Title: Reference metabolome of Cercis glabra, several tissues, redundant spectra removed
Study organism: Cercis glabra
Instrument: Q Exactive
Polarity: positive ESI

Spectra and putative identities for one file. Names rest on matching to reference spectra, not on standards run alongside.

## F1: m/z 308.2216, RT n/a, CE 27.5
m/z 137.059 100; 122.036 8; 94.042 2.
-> [M+H]+ of Dihydrocapsaicin (C18H29NO3); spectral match. COc1cc(CNC(=O)CCCCCCC(C)C)ccc1O The isomer n-vanillyldecanamide (CCCCCCCCCC(=O)NCc1ccc(O)c(OC)c1) fits about as well. Compound class: Benzenoids > Phenols.

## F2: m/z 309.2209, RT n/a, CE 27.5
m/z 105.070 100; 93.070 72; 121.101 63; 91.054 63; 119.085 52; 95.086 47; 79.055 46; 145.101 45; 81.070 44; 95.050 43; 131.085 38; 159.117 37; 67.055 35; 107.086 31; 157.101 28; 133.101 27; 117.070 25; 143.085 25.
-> The ion is C22H29O+.

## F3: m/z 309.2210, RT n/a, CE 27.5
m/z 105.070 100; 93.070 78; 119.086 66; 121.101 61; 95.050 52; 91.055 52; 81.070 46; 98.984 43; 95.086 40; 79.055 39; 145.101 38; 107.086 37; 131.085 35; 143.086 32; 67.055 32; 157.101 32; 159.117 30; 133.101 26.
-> Assigned ions: 119.086 C9H11+, 105.070 C8H9+, 93.070 C7H9+. The ion is C22H29O+.
Candidates, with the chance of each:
  CC(C=CC=C(C)C=CC1C(C)=CC(O)CC1(C)C)=CC=CC=O as [M+H-H2O]+: 0.19
  CC(C=CC=C(C)C=CC=CC1=C(C)C=CCC1(C)C)=CC=O as [M+H]+: 0.11
  2,6,11,15-tetramethyloctadeca-2,4,6,8,10,12,14,16-octaenal, CC=CC(C)=CC=CC(C)=CC=CC=C(C)C=CC=C(C)C=O as [M+H]+: 0.04
  other: 0.66

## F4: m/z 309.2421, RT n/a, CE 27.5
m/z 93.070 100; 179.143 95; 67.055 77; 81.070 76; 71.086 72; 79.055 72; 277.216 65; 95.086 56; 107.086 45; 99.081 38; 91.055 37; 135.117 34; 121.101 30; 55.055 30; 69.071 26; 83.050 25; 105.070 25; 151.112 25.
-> Fragment formulas: 179.143 C12H19O+, 93.070 C7H9+, 81.070 C6H9+, 79.055 C6H7+, 71.086 C5H11+, 67.055 C5H7+. The ion is C19H33O3+. Likely class: Fatty Acyls.

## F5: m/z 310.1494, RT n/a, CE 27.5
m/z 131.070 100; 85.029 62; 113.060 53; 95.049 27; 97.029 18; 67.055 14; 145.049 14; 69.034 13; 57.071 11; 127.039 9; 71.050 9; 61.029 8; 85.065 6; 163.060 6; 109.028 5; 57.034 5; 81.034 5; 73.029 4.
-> Fragment formulas: 131.070 C6H11O3+, 113.060 C6H9O2+, 97.029 C5H5O2+, 95.049 C6H7O+, 85.029 C4H5O2+, 67.055 C5H7+. C12H24NO8+; most likely C12H20O8 as [M+NH4]+. No structure assigned.

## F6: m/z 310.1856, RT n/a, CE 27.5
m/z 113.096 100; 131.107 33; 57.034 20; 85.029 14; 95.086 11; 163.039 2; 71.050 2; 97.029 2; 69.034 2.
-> Main product ions: 131.107 C7H15O2+, 113.096 C7H13O+. C13H28NO7+; most likely C13H24O7 as [M+NH4]+. No structure assigned. Likely class: Fatty Acyls.

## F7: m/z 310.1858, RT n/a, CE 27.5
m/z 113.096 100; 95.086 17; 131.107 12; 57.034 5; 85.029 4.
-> Assigned ions: 131.107 C7H15O2+, 113.096 C7H13O+, 95.086 C7H11+, 57.034 C3H5O+. C13H28NO7+; most likely C13H24O7 as [M+NH4]+. No structure assigned. Likely class: Fatty Acyls.

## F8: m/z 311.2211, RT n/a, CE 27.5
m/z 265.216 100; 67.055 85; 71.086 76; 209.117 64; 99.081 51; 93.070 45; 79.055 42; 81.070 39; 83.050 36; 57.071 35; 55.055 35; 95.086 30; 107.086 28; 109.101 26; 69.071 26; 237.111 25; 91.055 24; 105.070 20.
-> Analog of FA 18:3;O; mass difference +15.9949, +O. 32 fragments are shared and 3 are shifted. Likely C18H30O4, observed as [M+H]+. Treat the relationship as a lead only.

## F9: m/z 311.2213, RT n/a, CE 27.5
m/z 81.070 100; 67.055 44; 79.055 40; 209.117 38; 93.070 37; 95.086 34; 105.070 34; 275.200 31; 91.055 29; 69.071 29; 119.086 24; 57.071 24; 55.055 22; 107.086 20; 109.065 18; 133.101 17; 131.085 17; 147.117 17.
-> The ion is C18H31O4+.

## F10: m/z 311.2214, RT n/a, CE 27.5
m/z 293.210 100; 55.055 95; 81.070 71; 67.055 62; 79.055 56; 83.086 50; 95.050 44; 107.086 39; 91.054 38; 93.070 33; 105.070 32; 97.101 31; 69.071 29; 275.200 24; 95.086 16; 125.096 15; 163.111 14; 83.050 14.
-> Fragment formulas: 293.210 C18H29O3+, 81.070 C6H9+, 55.055 C4H7+. The ion is C18H31O4+.
Candidates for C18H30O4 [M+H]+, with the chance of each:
  Sterebin A, CC(=O)C=CC1C(C)(O)C(O)C(O)C2C(C)(C)CCCC21C: 0.24
  other: 0.76

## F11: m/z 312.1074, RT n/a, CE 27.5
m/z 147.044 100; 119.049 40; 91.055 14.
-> The ion is C14H18NO7+. Likely class: Cinnamic acids and derivatives.

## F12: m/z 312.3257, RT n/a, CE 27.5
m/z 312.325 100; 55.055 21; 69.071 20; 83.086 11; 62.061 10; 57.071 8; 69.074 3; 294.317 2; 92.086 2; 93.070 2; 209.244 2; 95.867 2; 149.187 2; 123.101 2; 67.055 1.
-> Peaks explained: 69.071 C5H9+, 55.055 C4H7+. C20H42NO+; most likely C20H41NO as [M+H]+. No structure assigned.
Candidates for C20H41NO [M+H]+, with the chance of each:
  2-[[(Z)-octadec-9-enyl]amino]ethanol, CCCCCCCCC=CCCCCCCCCNCCO: 0.46
  other: 0.54

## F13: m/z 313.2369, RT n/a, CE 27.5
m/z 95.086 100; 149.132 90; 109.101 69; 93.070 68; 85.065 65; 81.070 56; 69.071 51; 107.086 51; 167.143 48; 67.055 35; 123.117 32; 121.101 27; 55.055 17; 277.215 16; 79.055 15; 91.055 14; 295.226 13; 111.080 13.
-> C18H33O4+; most likely C18H32O4 as [M+H]+. No structure assigned.

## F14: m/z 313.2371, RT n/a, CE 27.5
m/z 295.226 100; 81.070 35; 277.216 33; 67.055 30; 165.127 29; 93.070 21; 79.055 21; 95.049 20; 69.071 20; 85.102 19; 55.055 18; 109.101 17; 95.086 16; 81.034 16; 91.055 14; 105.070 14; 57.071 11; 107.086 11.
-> The ion is C18H33O4+.

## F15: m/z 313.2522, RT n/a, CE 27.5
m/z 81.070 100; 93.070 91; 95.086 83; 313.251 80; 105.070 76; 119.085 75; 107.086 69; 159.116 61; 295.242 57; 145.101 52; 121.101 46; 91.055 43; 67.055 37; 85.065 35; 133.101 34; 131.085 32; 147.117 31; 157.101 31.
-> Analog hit: ergocalciferol | C=C1CCC(O)CC1=CC=C1CCCC2(C)C1CCC2C(C)C=CC(C)C(C)C | [M+H]+ | delta -84.0939 | -C6H12. (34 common, 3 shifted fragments) So [M+H]+ of C22H32O. The scaffold is a hypothesis.

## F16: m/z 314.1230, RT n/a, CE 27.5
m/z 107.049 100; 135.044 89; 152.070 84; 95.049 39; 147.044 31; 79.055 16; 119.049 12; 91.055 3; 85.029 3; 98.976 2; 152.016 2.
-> The ion is C14H20NO7+. Likely class: Organooxygen compounds.

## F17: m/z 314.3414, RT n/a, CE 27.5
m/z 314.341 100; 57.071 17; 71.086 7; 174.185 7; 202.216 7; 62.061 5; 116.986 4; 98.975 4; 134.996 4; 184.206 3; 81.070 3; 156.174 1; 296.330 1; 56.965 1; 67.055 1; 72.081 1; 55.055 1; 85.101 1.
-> C20H44NO+; most likely C20H43NO as [M+H]+. No structure assigned. Likely class: Organonitrogen compounds.
Candidates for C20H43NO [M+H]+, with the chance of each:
  2-[decyl(octyl)amino]ethanol, CCCCCCCCCCN(CCO)CCCCCCCC: 0.44
  other: 0.56

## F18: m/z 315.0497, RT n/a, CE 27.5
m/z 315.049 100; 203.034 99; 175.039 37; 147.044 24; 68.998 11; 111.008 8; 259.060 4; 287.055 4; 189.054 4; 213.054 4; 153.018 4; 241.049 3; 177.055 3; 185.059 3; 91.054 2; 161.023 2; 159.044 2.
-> Main product ions: 203.034 C11H7O4+, 175.039 C10H7O3+. The ion is C16H11O7+.

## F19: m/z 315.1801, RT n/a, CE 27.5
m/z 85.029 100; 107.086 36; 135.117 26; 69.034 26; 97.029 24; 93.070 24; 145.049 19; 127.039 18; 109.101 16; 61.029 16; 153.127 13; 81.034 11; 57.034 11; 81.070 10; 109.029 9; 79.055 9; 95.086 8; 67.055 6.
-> Fragments: 107.086 C8H11+, 85.029 C4H5O2+. The ion is C16H27O6+.

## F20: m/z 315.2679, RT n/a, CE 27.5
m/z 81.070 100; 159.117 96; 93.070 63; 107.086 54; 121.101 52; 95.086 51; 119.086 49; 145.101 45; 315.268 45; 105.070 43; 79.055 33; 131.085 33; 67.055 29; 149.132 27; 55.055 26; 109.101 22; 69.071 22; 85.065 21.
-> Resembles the [M+H]+ spectrum of 2-Androstenone (CC12CCC3C(CCC4CC=CCC43C)C1CCC2=O, m/z 273.2213); the precursor differs by +C3H6. (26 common, 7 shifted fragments) Likely C22H34O, observed as [M+H]+. Treat the relationship as a lead only.

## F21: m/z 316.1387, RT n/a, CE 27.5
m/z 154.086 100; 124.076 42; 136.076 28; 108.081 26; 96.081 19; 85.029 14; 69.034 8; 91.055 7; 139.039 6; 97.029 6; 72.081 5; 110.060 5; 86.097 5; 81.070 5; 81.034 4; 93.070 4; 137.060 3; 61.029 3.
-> Main product ions: 154.086 C8H12NO2+, 136.076 C8H10NO+, 124.076 C7H10NO+. The ion is C14H22NO7+. Likely class: Organooxygen compounds.

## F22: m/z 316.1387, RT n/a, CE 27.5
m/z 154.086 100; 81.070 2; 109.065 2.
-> C14H22NO7+; most likely C14H21NO7 as [M+H]+. No structure assigned.

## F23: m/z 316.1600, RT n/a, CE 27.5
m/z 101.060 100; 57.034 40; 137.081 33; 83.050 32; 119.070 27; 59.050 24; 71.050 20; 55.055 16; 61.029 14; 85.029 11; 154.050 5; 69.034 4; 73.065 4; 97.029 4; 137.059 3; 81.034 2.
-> C11H26NO9+; most likely C11H22O9 as [M+NH4]+. No structure assigned.

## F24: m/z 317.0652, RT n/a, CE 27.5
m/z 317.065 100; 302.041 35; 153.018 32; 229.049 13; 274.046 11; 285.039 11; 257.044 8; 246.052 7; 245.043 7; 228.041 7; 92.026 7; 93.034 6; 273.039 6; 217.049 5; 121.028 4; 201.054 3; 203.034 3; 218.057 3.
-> The ion is C16H13O7+. Likely class: Flavonoids.

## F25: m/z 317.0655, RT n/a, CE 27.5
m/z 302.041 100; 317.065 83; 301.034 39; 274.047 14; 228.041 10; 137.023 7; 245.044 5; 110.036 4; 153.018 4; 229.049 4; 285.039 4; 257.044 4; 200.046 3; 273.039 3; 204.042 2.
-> Fragment formulas: 301.034 C15H9O7+, 137.023 C7H5O3+. Neutral formula C16H12O7 ([M+H]+); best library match 3-O-methylquercetin, SMILES COc1c(-c2ccc(O)c(O)c2)oc2cc(O)cc(O)c2c1=O. (Phenylpropanoids and polyketides > Flavonoids)

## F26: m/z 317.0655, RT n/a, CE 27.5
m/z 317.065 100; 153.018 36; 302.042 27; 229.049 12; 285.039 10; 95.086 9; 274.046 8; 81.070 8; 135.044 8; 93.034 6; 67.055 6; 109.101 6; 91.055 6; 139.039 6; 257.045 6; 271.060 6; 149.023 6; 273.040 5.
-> Assigned ions: 285.039 C15H9O6+, 229.049 C13H9O4+, 153.018 C7H5O4+, 135.044 C8H7O2+. The ion is C16H13O7+. Likely class: Flavonoids.

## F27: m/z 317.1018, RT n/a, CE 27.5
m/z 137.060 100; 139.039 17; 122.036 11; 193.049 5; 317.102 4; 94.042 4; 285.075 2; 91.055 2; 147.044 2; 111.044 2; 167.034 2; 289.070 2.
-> Main product ions: 139.039 C7H7O3+, 137.060 C8H9O2+. C17H17O6+; most likely C17H16O6 as [M+H]+. No structure assigned. Likely class: Homoisoflavonoids.
Candidates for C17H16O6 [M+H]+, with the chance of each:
  COc1ccc(CC2COc3cc(O)cc(O)c3C2=O)cc1O: 0.25
  COc1cc(CC2COc3cc(O)cc(O)c3C2=O)ccc1O: 0.03
  other: 0.72

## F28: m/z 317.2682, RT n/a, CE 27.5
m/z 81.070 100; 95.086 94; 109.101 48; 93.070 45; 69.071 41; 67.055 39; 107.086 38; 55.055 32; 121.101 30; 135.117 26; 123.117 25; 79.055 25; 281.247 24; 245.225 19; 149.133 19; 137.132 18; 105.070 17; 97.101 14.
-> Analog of FA 18:1;O2; mass difference +2.0157, +H2. 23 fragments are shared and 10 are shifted. That gives C18H36O4 ([M+H]+). Reads as two more hydrogens (a reduced form). The link is tentative.

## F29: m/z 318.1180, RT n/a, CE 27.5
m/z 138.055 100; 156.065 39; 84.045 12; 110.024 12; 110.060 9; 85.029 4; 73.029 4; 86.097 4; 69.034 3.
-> The ion is C13H20NO8+. Likely class: Organooxygen compounds.
